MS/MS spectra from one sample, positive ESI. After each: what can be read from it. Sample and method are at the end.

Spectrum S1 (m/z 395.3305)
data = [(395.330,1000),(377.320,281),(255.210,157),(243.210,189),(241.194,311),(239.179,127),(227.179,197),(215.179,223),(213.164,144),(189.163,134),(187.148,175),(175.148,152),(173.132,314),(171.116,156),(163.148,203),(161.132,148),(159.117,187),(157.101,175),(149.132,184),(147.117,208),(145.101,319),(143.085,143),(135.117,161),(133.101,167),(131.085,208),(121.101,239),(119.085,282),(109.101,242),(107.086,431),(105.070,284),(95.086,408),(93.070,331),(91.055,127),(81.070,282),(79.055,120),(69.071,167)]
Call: Composition C28H43O+; not identified further. (p = 0.99). Collision energy 27.5.
Assigned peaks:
  69.071 C5H9+
  79.055 C6H7+
  81.070 C6H9+
  91.055 C7H7+
  93.070 C7H9+
  95.086 C7H11+
  105.070 C8H9+
  107.086 C8H11+
  109.101 C8H13+
  119.085 C9H11+
  121.101 C9H13+
  131.085 C10H11+
  133.101 C10H13+
  135.117 C10H15+
  143.085 C11H11+
  145.101 C11H13+
  147.117 C11H15+
  149.132 C11H17+
  157.101 C12H13+
  159.117 C12H15+
  161.132 C12H17+
  163.148 C12H19+
  171.116 C13H15+
  173.132 C13H17+
  175.148 C13H19+
  187.148 C14H19+
  189.163 C14H21+
  213.164 C16H21+
  215.179 C16H23+
  227.179 C17H23+
  239.179 C18H23+
  241.194 C18H25+
  243.210 C18H27+
  377.320 C28H41+ loss of H2O
  395.330 C28H43O+ (precursor)

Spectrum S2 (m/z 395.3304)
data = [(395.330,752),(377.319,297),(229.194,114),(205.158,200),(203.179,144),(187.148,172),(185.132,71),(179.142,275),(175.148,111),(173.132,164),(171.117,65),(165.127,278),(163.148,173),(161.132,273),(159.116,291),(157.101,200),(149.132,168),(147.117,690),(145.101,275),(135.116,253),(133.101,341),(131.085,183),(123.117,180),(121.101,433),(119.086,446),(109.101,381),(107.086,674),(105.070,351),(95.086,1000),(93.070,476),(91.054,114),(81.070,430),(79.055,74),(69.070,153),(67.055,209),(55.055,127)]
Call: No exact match. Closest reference: Allobetulin, CC1(C)CCC23CCC4(C)C(CCC5C6(C)CCC(O)C(C)(C)C6CCC54C)C2C1OC3 ([M+H-H2O]+ 425.3778), shifted by -30.0470 (-C2H6). That gives C28H43O+. The scaffold is a hypothesis. Collision energy 27.5.
Assigned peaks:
  55.055 C4H7+
  67.055 C5H7+
  69.070 C5H9+
  79.055 C6H7+
  81.070 C6H9+
  91.054 C7H7+
  93.070 C7H9+
  95.086 C7H11+
  105.070 C8H9+
  107.086 C8H11+
  109.101 C8H13+
  119.086 C9H11+
  121.101 C9H13+
  123.117 C9H15+
  131.085 C10H11+
  133.101 C10H13+
  135.116 C10H15+
  145.101 C11H13+
  147.117 C11H15+
  149.132 C11H17+
  157.101 C12H13+
  159.116 C12H15+
  161.132 C12H17+
  163.148 C12H19+
  171.117 C13H15+
  173.132 C13H17+
  175.148 C13H19+
  185.132 C14H17+
  187.148 C14H19+
  203.179 C15H23+
  205.158 C14H21O+
  377.319 C28H41+ loss of H2O
  395.330 C28H43O+ (precursor)

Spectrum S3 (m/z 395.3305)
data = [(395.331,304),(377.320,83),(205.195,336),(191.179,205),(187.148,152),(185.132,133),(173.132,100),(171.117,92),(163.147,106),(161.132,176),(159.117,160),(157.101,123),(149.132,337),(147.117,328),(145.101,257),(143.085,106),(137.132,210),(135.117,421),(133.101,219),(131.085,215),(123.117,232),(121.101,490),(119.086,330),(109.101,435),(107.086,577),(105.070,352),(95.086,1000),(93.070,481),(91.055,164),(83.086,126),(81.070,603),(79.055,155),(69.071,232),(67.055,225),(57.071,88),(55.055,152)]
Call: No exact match. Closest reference: Allobetulin, CC1(C)CCC23CCC4(C)C(CCC5C6(C)CCC(O)C(C)(C)C6CCC54C)C2C1OC3 ([M+H-H2O]+ 425.3778), shifted by -30.0470 (-C2H6). Ion formula C28H43O+. Collision energy 27.5.
Assigned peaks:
  55.055 C4H7+
  57.071 C4H9+
  67.055 C5H7+
  69.071 C5H9+
  79.055 C6H7+
  81.070 C6H9+
  83.086 C6H11+
  91.055 C7H7+
  93.070 C7H9+
  95.086 C7H11+
  105.070 C8H9+
  107.086 C8H11+
  109.101 C8H13+
  119.086 C9H11+
  121.101 C9H13+
  123.117 C9H15+
  131.085 C10H11+
  133.101 C10H13+
  135.117 C10H15+
  137.132 C10H17+
  143.085 C11H11+
  145.101 C11H13+
  147.117 C11H15+
  149.132 C11H17+
  157.101 C12H13+
  159.117 C12H15+
  161.132 C12H17+
  163.147 C12H19+
  171.117 C13H15+
  173.132 C13H17+
  185.132 C14H17+
  187.148 C14H19+
  191.179 C14H23+
  205.195 C15H25+
  377.320 C28H41+ loss of H2O
  395.331 C28H43O+ (precursor)

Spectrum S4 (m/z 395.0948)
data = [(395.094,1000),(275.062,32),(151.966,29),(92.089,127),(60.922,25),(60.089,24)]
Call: Unassigned. Collision energy 27.5.

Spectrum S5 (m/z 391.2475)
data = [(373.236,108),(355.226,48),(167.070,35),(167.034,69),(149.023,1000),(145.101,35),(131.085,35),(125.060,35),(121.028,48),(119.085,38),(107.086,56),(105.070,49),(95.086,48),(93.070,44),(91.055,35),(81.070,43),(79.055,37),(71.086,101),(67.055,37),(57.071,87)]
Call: Precursor ion composition C23H35O5+; no structure assigned. Collision energy 27.5.
Assigned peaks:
  57.071 C4H9+
  71.086 C5H11+
  81.070 C6H9+
  93.070 C7H9+
  95.086 C7H11+
  105.070 C8H9+
  107.086 C8H11+
  121.028 C7H5O2+
  149.023 C8H5O3+
  167.034 C8H7O4+

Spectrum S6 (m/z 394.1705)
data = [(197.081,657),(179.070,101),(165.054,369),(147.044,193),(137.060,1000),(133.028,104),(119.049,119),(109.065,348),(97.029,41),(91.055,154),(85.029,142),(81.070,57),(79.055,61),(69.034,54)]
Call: Likely formula C16H24O10 ([M+NH4]+, ion C16H28NO10+). (p = 0.97). Collision energy 27.5.
Candidates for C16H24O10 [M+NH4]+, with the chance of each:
  6% Guaiacylglycerol 2-glucoside, COc1cc(C(O)C(CO)OC2OC(CO)C(O)C(O)C2O)ccc1O
  6% COc1cc(C(O)C(O)CO)ccc1OC1OC(CO)C(O)C(O)C1O
  88% something else
Assigned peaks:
  69.034 C4H5O+
  79.055 C6H7+
  81.070 C6H9+
  85.029 C4H5O2+
  91.055 C7H7+
  97.029 C5H5O2+
  109.065 C7H9O+
  119.049 C8H7O+
  133.028 C8H5O2+
  137.060 C8H9O2+
  147.044 C9H7O2+
  165.054 C9H9O3+
  179.070 C10H11O3+
  197.081 C10H13O4+

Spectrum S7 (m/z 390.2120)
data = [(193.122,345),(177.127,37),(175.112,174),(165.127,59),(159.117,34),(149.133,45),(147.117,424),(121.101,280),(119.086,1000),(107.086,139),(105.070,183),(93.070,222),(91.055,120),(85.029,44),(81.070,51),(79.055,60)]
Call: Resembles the [M+NH4]+ spectrum of [(2S,3R,4S,5S,6R)-3,4,5-trihydroxy-6-(hydroxymethyl)oxan-2-yl] (2E,6E)-8-hydroxy-2,6-dimethylocta-2,6-dienoate (CC(=CCO)CCC=C(C)C(=O)OC1OC(CO)C(O)C(O)C1O, m/z 364.1966); the precursor differs by +C2H2. Formula C18H28O8, [M+NH4]+. The scaffold is a hypothesis. Collision energy 27.5.
Assigned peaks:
  79.055 C6H7+
  81.070 C6H9+
  85.029 C4H5O2+
  91.055 C7H7+
  93.070 C7H9+
  105.070 C8H9+
  107.086 C8H11+
  119.086 C9H11+
  121.101 C9H13+
  147.117 C11H15+
  149.133 C11H17+
  165.127 C11H17O+
  175.112 C12H15O+
  193.122 C12H17O2+

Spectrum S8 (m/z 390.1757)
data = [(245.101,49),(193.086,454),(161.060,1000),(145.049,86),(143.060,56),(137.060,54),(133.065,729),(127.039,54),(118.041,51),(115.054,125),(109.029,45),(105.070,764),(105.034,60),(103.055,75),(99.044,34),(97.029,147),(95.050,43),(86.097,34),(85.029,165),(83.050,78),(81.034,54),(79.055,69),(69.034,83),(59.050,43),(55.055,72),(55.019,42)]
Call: Formula C17H24O9, ion [M+NH4]+. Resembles Syringin (COc1cc(C=CCO)cc(OC)c1OC1OC(CO)C(O)C(O)C1O) but not peak for peak; possibly an isomer. Collision energy 27.5.
Assigned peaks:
  55.019 C3H3O+
  69.034 C4H5O+
  79.055 C6H7+
  81.034 C5H5O+
  85.029 C4H5O2+
  97.029 C5H5O2+
  103.055 C8H7+
  105.034 C7H5O+
  105.070 C8H9+
  109.029 C6H5O2+
  115.054 C9H7+
  127.039 C6H7O3+
  133.065 C9H9O+
  145.049 C6H9O4+
  161.060 C10H9O2+
  193.086 C11H13O3+

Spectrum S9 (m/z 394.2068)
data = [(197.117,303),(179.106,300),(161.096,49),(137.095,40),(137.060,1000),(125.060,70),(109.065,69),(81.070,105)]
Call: Likely formula C17H28O9 ([M+NH4]+, ion C17H32NO9+). (p = 0.96). Collision energy 27.5.
Assigned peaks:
  81.070 C6H9+
  109.065 C7H9O+
  125.060 C7H9O2+
  137.060 C8H9O2+
  137.095 C9H13O+
  161.096 C11H13O+
  179.106 C11H15O2+
  197.117 C11H17O3+

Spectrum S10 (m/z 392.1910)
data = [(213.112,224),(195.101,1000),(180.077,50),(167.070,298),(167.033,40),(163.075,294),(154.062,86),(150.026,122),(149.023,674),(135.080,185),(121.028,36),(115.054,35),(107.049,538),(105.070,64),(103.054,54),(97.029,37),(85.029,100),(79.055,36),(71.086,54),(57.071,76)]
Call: Likely formula C17H26O9 ([M+NH4]+, ion C17H30NO9+). (p = 1.00). Collision energy 27.5.
Assigned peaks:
  57.071 C4H9+
  71.086 C5H11+
  85.029 C4H5O2+
  103.054 C8H7+
  105.070 C8H9+
  107.049 C7H7O+
  135.080 C9H11O+
  149.023 C8H5O3+
  163.075 C10H11O2+
  167.033 C8H7O4+
  167.070 C9H11O3+
  195.101 C11H15O3+
  213.112 C11H17O4+

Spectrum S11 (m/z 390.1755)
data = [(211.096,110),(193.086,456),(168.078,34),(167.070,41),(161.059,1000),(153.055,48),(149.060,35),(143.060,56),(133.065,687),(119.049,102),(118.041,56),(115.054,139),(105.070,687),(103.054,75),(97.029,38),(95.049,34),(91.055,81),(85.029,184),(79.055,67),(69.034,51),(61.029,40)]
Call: [M+NH4]+ of Syringin (C17H24O9); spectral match. C(=Cc1cc(OC)c(OC2OC(CO)C(O)C(O)C2O)c(OC)c1)CO A positional isomer or stereoisomer could give the same spectrum. Belongs to Organooxygen compounds. Collision energy 27.5.
Assigned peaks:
  79.055 C6H7+
  85.029 C4H5O2+
  91.055 C7H7+
  103.054 C8H7+
  105.070 C8H9+
  115.054 C9H7+
  119.049 C8H7O+
  133.065 C9H9O+
  149.060 C9H9O2+
  153.055 C8H9O3+
  161.059 C10H9O2+
  167.070 C9H11O3+
  193.086 C11H13O3+
  211.096 C11H15O4+

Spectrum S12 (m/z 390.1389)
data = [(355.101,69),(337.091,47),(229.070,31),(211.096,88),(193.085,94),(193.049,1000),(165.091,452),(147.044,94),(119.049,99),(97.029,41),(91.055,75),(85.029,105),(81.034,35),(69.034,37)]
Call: Likely formula C16H20O10 ([M+NH4]+, ion C16H24NO10+). (p = 0.94). Collision energy 27.5.
Assigned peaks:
  85.029 C4H5O2+
  91.055 C7H7+
  97.029 C5H5O2+
  119.049 C8H7O+
  147.044 C9H7O2+
  165.091 C10H13O2+
  193.049 C10H9O4+
  193.085 C11H13O3+
  211.096 C11H15O4+
  355.101 C16H19O9+ loss of H2O + NH3

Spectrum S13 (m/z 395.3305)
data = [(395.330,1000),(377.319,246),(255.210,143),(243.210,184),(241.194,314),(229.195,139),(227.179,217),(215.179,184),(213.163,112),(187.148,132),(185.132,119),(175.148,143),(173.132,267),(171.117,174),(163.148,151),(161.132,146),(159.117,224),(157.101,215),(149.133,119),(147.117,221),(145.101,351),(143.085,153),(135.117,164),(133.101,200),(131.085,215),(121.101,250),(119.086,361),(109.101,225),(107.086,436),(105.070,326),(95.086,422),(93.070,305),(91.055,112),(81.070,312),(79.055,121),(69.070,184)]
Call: Composition C28H43O+; not identified further. (p = 0.99). Collision energy 27.5.
Assigned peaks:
  69.070 C5H9+
  79.055 C6H7+
  81.070 C6H9+
  91.055 C7H7+
  93.070 C7H9+
  95.086 C7H11+
  105.070 C8H9+
  107.086 C8H11+
  109.101 C8H13+
  119.086 C9H11+
  121.101 C9H13+
  131.085 C10H11+
  133.101 C10H13+
  135.117 C10H15+
  143.085 C11H11+
  145.101 C11H13+
  147.117 C11H15+
  149.133 C11H17+
  157.101 C12H13+
  159.117 C12H15+
  161.132 C12H17+
  163.148 C12H19+
  171.117 C13H15+
  173.132 C13H17+
  175.148 C13H19+
  185.132 C14H17+
  187.148 C14H19+
  213.163 C16H21+
  215.179 C16H23+
  227.179 C17H23+
  229.195 C17H25+
  241.194 C18H25+
  243.210 C18H27+
  377.319 C28H41+ loss of H2O
  395.330 C28H43O+ (precursor)

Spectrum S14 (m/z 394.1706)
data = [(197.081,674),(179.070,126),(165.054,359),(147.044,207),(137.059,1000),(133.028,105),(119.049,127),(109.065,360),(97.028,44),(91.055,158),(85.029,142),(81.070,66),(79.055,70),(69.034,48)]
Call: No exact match. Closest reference: Geniposide, COC(=O)C1=COC(OC2OC(CO)C(O)C(O)C2O)C2C(CO)=CCC12 ([M+NH4]+ 406.1708), shifted by -12.0000 (-C). That gives C16H24O10 ([M+NH4]+). The link is tentative. Collision energy 27.5.
Assigned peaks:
  79.055 C6H7+
  81.070 C6H9+
  85.029 C4H5O2+
  91.055 C7H7+
  97.028 C5H5O2+
  109.065 C7H9O+
  119.049 C8H7O+
  137.059 C8H9O2+
  147.044 C9H7O2+
  165.054 C9H9O3+
  179.070 C10H11O3+
  197.081 C10H13O4+

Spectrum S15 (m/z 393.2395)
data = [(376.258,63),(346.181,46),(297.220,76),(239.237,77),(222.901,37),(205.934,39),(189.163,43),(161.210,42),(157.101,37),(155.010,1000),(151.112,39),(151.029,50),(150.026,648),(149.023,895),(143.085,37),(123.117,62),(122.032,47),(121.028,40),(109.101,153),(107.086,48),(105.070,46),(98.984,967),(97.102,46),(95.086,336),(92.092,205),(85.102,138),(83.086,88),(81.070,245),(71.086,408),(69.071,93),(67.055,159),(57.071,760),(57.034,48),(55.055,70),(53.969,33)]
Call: Composition C19H38O6P+; not identified further. Likely class: Glycerophospholipids. (p = 1.00). Collision energy 27.5.
Candidates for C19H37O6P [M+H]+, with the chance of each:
  30% CPA(16:0/0:0), CCCCCCCCCCCCCCCC(=O)OCC1COP(=O)(O)O1
  70% something else
Assigned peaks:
  55.055 C4H7+
  57.034 C3H5O+
  57.071 C4H9+
  67.055 C5H7+
  69.071 C5H9+
  71.086 C5H11+
  81.070 C6H9+
  83.086 C6H11+
  85.102 C6H13+
  95.086 C7H11+
  97.102 C7H13+
  98.984 H4O4P+
  105.070 C8H9+
  107.086 C8H11+
  109.101 C8H13+
  121.028 C7H5O2+
  123.117 C9H15+
  149.023 C8H5O3+
  155.010 C3H8O5P+
  189.163 C14H21+
  239.237 C16H31O+
  297.220 C14H34O4P+ loss of C5H4O2

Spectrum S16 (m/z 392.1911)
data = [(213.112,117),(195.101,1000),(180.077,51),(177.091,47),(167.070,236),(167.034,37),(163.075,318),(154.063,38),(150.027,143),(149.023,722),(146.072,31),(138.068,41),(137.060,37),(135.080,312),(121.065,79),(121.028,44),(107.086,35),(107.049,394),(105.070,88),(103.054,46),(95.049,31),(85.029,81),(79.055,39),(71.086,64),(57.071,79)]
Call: Likely formula C17H26O9 ([M+NH4]+, ion C17H30NO9+). (p = 1.00). Collision energy 27.5.
Assigned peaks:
  57.071 C4H9+
  71.086 C5H11+
  85.029 C4H5O2+
  103.054 C8H7+
  105.070 C8H9+
  107.049 C7H7O+
  121.028 C7H5O2+
  121.065 C8H9O+
  135.080 C9H11O+
  149.023 C8H5O3+
  163.075 C10H11O2+
  167.070 C9H11O3+
  177.091 C11H13O2+
  195.101 C11H15O3+
  213.112 C11H17O4+

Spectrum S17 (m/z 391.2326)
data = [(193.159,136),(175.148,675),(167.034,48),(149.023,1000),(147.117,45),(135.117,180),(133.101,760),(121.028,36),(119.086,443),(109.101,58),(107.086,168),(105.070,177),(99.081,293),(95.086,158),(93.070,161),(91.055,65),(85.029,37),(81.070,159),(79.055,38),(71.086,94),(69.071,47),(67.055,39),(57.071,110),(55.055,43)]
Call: Likely formula C19H34O8 ([M+H]+, ion C19H35O8+). (p = 0.97). Collision energy 27.5.
Assigned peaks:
  55.055 C4H7+
  57.071 C4H9+
  69.071 C5H9+
  71.086 C5H11+
  81.070 C6H9+
  91.055 C7H7+
  93.070 C7H9+
  95.086 C7H11+
  99.081 C6H11O+
  105.070 C8H9+
  107.086 C8H11+
  109.101 C8H13+
  119.086 C9H11+
  133.101 C10H13+
  135.117 C10H15+
  147.117 C11H15+
  149.023 C8H5O3+
  167.034 C8H7O4+
  175.148 C13H19+
  193.159 C13H21O+

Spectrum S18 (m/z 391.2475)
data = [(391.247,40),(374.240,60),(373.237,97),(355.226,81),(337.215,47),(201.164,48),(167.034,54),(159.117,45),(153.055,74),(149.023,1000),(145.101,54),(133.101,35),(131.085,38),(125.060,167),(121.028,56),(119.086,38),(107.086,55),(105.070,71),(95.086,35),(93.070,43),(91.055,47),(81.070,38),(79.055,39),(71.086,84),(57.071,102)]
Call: Composition C23H35O5+; not identified further. (p = 1.00). Collision energy 27.5.
Assigned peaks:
  57.071 C4H9+
  71.086 C5H11+
  91.055 C7H7+
  93.070 C7H9+
  105.070 C8H9+
  107.086 C8H11+
  121.028 C7H5O2+
  125.060 C7H9O2+
  145.101 C11H13+
  149.023 C8H5O3+
  153.055 C8H9O3+
  159.117 C12H15+
  167.034 C8H7O4+
  201.164 C15H21+
  355.226 C23H31O3+ loss of 2 H2O
  373.237 C23H33O4+ loss of H2O
  391.247 C23H35O5+ (precursor)

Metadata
Study organism: Crataegus pinnatifida
Mass spectrometer: Q Exactive
Study: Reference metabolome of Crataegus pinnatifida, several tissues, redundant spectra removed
